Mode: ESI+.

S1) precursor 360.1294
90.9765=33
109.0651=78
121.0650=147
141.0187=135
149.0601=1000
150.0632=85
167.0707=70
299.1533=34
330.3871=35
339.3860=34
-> C15H22NO9+; most likely C15H18O9 as [M+NH4]+. No structure assigned. Elutes at 133 s.
Assigned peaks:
- 109.0651 C7H9O+
- 121.0650 C8H9O+
- 141.0187 C6H5O4+
- 149.0601 C9H9O2+
- 167.0707 C9H11O3+

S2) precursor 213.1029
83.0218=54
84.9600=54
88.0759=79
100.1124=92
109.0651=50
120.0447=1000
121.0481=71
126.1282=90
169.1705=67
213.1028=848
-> C13H13N2O+; most likely C13H12N2O as [M+H]+. No structure assigned. Elutes at 156 s.
Assigned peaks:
- 109.0651 C7H9O+
- 120.0447 C7H6NO+
- 213.1028 precursor
Ranked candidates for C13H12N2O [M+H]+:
- 48% bis(4-aminophenyl)methanone, Nc1ccc(C(=O)c2ccc(N)cc2)cc1
- 52% other

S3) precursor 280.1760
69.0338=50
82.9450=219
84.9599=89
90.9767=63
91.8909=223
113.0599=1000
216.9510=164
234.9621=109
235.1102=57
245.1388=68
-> C12H26NO6+; most likely C12H22O6 as [M+NH4]+. No structure assigned. Elutes at 177 s.
Assigned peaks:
- 69.0338 C4H5O+
- 113.0599 C6H9O2+
- 245.1388 C12H21O5+
Ranked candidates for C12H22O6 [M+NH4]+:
- 17% C=C(C)C(=O)OCCOCCOCCOCCO
- 83% other

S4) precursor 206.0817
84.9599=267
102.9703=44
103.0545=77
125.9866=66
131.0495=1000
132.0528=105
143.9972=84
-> The ion is C11H12NO3+. Elutes at 179 s.
Assigned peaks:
- 103.0545 C8H7+
- 131.0495 C9H7O+

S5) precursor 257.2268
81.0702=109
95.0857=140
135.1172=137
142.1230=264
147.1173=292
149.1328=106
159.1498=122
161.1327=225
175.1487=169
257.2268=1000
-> The ion is C19H29+. Elutes at 233 s.
Assigned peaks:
- 81.0702 C6H9+
- 95.0857 C7H11+
- 135.1172 C10H15+
- 147.1173 C11H15+
- 149.1328 C11H17+
- 161.1327 C12H17+
- 175.1487 C13H19+
- 257.2268 precursor
Ranked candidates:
- 27% Androstane-3,17-diol, CC12CCC3C(CCC4CC(O)CCC43C)C1CCC2O as [M+H-2H2O]+
- 15% CC12CCCC1C1CC=C3CC(O)CCC3(C)C1CC2 as [M+H-H2O]+
- 9% CC12CCCC=C1CCC1C2CCC2(C)C(O)CCC12 as [M+H-H2O]+
- 6% CC12CCCC=C1CCC1C2=CCC2(C)CCCC12 as [M+H]+
- 43% other

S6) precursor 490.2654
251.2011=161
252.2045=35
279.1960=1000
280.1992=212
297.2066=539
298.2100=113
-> C23H40NO10+; most likely C23H36O10 as [M+NH4]+. No structure assigned. Elutes at 243 s.
Assigned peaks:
- 251.2011 C16H27O2+
- 279.1960 C17H27O3+
- 297.2066 C17H29O4+

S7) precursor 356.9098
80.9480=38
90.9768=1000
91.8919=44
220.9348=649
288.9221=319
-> Unknown. Elutes at 258 s.

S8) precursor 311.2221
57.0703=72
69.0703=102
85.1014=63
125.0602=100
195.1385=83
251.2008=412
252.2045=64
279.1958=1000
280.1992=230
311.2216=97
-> C18H31O4+; most likely C18H30O4 as [M+H]+. No structure assigned. Elutes at 315 s.
Assigned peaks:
- 57.0703 C4H9+
- 69.0703 C5H9+
- 85.1014 C6H13+
- 125.0602 C7H9O2+
- 195.1385 C12H19O2+
- 251.2008 C16H27O2+
- 279.1958 C17H27O3+
- 311.2216 precursor

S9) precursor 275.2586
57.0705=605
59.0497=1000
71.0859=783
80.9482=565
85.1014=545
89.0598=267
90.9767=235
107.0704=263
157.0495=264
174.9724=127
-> C16H35O3+; most likely C16H34O3 as [M+H]+. No structure assigned. Likely class: Organooxygen compounds. Elutes at 368 s.
Assigned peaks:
- 57.0705 C4H9+
- 59.0497 C3H7O+
- 71.0859 C5H11+
- 85.1014 C6H13+
- 107.0704 C4H11O3+
Ranked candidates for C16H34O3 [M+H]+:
- 36% 1-(1-decoxypropan-2-yloxy)propan-2-ol, CCCCCCCCCCOCC(C)OCC(C)O
- 8% 2-(2-dodecoxyethoxy)ethanol, CCCCCCCCCCCCOCCOCCO
- 4% 2-(2-decoxypropoxy)propan-1-ol, CCCCCCCCCCOC(C)COC(C)CO
- 52% other

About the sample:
Organism: Homo sapiens
Acquired on: Q Exactive
Material: serum
Project: U19 T1000 Serum Untargeted Metabolomics
